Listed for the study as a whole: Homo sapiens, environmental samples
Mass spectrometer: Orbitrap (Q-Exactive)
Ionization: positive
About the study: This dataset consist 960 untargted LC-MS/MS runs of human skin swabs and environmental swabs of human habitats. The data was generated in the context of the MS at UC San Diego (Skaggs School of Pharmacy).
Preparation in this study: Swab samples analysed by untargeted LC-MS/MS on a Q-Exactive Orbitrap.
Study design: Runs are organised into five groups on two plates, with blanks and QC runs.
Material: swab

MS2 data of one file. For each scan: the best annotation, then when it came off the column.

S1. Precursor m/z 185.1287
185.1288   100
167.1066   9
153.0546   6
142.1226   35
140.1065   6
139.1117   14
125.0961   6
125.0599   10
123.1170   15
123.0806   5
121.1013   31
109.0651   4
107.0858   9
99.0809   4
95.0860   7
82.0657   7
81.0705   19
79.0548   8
Ion formula C9H17N2O2+; adduct and structure open. Another ion of the same compound would help confirm this. It comes off at 132 s.
Peak formulas, by exact mass: 79.0548: C6H7+ | 81.0705: C6H9+ | 82.0657: C5H8N+ | 95.0860: C7H11+ | 99.0809: C6H11O+ | 107.0858: C8H11+ | 109.0651: C7H9O+ | 125.0599: C7H9O2+ | 140.1065: C8H14NO+ | 142.1226: C8H16NO+ | 185.1288: C9H17N2O2+ precursor

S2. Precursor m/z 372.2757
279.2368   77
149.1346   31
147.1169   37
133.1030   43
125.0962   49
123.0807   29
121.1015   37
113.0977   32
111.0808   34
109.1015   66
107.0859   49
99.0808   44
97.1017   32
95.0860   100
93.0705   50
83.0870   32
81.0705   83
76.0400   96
Best ion formula, uncertain: C20H38NO5+. It comes off at 260 s.
Peak formulas, by exact mass: 76.0400: C2H6NO2+ | 81.0705: C6H9+ | 93.0705: C7H9+ | 95.0860: C7H11+ | 97.1017: C7H13+ | 99.0808: C6H11O+ | 107.0859: C8H11+ | 109.1015: C8H13+ | 111.0808: C7H11O+ | 121.1015: C9H13+ | 147.1169: C11H15+

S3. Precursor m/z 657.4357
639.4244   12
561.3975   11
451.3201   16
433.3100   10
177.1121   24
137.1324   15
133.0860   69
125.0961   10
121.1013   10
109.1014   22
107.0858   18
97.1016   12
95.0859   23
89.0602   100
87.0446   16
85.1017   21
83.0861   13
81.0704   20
C39H61O8+ fits the precursor and fragments; [M+H]+ of C39H60O8. Structure not assigned. It comes off at 327 s.
Peak formulas, by exact mass: 81.0704: C6H9+ | 83.0861: C6H11+ | 85.1017: C6H13+ | 87.0446: C4H7O2+ | 95.0859: C7H11+ | 97.1016: C7H13+ | 107.0858: C8H11+ | 109.1014: C8H13+ | 121.1013: C9H13+ | 137.1324: C10H17+ | 433.3100: C30H41O2+ | 451.3201: C30H43O3+ | 639.4244: C39H59O7+

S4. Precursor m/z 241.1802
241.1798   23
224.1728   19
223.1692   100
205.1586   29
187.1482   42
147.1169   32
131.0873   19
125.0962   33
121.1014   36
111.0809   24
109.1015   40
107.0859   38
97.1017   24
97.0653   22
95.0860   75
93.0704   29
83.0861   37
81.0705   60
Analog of FA 18:2;O; mass difference -56.0626, -C4H8. Formula C14H24O3, [M+H]+. Treat the relationship as a lead only. It comes off at 209 s.
Peak formulas, by exact mass: 81.0705: C6H9+ | 83.0861: C6H11+ | 93.0704: C7H9+ | 95.0860: C7H11+ | 97.0653: C6H9O+ | 97.1017: C7H13+ | 107.0859: C8H11+ | 109.1015: C8H13+ | 111.0809: C7H11O+ | 121.1014: C9H13+ | 147.1169: C11H15+ | 187.1482: C14H19+ | 205.1586: C14H21O+ | 223.1692: C14H23O2+ | 241.1798: C14H25O3+ precursor

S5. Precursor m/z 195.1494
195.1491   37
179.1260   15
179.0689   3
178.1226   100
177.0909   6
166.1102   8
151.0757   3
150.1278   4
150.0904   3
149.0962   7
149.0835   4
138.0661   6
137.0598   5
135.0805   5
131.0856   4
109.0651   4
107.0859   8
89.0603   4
Ion formula C11H19N2O+; adduct and structure open. It comes off at 83 s.
Peak formulas, by exact mass: 107.0859: C8H11+ | 149.0962: C10H13O+ | 178.1226: C11H16NO+ | 195.1491: C11H19N2O+ precursor

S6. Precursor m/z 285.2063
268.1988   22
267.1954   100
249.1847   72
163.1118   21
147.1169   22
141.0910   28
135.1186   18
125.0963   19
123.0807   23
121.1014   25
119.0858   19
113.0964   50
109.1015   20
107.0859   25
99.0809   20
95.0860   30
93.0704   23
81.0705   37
Likely formula C16H28O4 ([M+H]+, ion C16H29O4+). It comes off at 211 s.
Peak formulas, by exact mass: 81.0705: C6H9+ | 93.0704: C7H9+ | 95.0860: C7H11+ | 99.0809: C6H11O+ | 107.0859: C8H11+ | 109.1015: C8H13+ | 113.0964: C7H13O+ | 119.0858: C9H11+ | 121.1014: C9H13+ | 141.0910: C8H13O2+ | 147.1169: C11H15+ | 249.1847: C16H25O2+ | 267.1954: C16H27O3+

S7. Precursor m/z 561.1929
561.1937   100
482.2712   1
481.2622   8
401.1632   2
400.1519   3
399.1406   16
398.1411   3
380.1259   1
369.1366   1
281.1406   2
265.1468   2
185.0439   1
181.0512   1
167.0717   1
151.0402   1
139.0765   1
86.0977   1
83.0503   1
Likely formula C26H34O12 ([M+Na]+, ion C26H34NaO12+). It comes off at 127 s.
Peak formulas, by exact mass: 139.0765: C8H11O2+ | 185.0439: C8H9O5+ | 369.1366: C12H26NaO11+ | 399.1406: C20H24NaO7+ | 400.1519: C22H24O7+• | 561.1937: C26H34NaO12+ precursor

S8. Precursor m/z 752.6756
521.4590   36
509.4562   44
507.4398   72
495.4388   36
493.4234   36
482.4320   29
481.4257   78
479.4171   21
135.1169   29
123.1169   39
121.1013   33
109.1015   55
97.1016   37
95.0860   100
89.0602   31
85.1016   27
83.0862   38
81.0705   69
Ion formula C46H90NO6+; adduct and structure open. Class: Glycerolipids. It comes off at 407 s.
Peak formulas, by exact mass: 81.0705: C6H9+ | 83.0862: C6H11+ | 85.1016: C6H13+ | 95.0860: C7H11+ | 97.1016: C7H13+ | 109.1015: C8H13+ | 121.1013: C9H13+ | 123.1169: C9H15+ | 135.1169: C10H15+ | 481.4257: C30H57O4+ | 507.4398: C32H59O4+ | 509.4562: C32H61O4+ | 521.4590: C33H61O4+

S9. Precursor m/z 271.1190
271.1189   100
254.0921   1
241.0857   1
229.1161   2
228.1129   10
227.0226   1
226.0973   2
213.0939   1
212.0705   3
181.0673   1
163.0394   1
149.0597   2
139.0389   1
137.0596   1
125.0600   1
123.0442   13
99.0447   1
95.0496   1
Level 4: C14H14N4O2 | [M+H]+. It comes off at 100 s.
Peak formulas, by exact mass: 95.0496: C6H7O+ | 99.0447: C5H7O2+ | 123.0442: C7H7O2+ | 125.0600: C7H9O2+ | 137.0596: C8H9O2+ | 149.0597: C9H9O2+ | 212.0705: C13H10NO2+ | 226.0973: C13H12N3O+ | 228.1129: C13H14N3O+ | 241.0857: C13H11N3O2+• | 254.0921: C14H12N3O2+ | 271.1189: C14H15N4O2+ precursor

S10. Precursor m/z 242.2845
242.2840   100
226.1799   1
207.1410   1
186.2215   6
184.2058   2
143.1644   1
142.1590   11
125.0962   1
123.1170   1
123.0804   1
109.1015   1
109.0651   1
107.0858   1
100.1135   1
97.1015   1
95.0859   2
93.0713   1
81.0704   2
Ion formula C16H36N+; adduct and structure open. Class: Organonitrogen compounds. It comes off at 238 s.
Peak formulas, by exact mass: 97.1015: C7H13+ | 142.1590: C9H20N+ | 184.2058: C12H26N+ | 186.2215: C12H28N+ | 242.2840: C16H36N+ precursor

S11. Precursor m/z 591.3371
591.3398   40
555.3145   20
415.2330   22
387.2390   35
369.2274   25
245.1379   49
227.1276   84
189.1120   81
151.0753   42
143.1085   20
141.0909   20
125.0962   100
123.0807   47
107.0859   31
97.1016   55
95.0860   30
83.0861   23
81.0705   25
Best ion formula, uncertain: C29H51O12+. Another ion of the same compound would help confirm this. It comes off at 258 s.
Peak formulas, by exact mass: 81.0705: C6H9+ | 83.0861: C6H11+ | 95.0860: C7H11+ | 97.1016: C7H13+ | 107.0859: C8H11+ | 141.0909: C8H13O2+ | 151.0753: C9H11O2+ | 189.1120: C9H17O4+ | 227.1276: C12H19O4+ | 245.1379: C12H21O5+ | 369.2274: C20H33O6+ | 387.2390: C20H35O7+ | 415.2330: C21H35O8+ | 591.3398: C29H51O12+ precursor

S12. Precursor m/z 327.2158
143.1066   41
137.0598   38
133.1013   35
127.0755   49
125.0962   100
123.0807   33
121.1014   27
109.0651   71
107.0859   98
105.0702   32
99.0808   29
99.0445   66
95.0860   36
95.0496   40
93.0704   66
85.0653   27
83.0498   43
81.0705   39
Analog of Sterebin A (CC(=O)C=CC1C(C)(O)C(O)C(O)C2C(C)(C)CCCC21C); mass difference +15.9949, +O. So [M+H]+ of C18H30O5. The link is tentative. It comes off at 181 s.
Peak formulas, by exact mass: 81.0705: C6H9+ | 83.0498: C5H7O+ | 85.0653: C5H9O+ | 93.0704: C7H9+ | 95.0496: C6H7O+ | 95.0860: C7H11+ | 99.0445: C5H7O2+ | 99.0808: C6H11O+ | 105.0702: C8H9+ | 107.0859: C8H11+ | 109.0651: C7H9O+ | 121.1014: C9H13+ | 127.0755: C7H11O2+ | 133.1013: C10H13+ | 137.0598: C8H9O2+
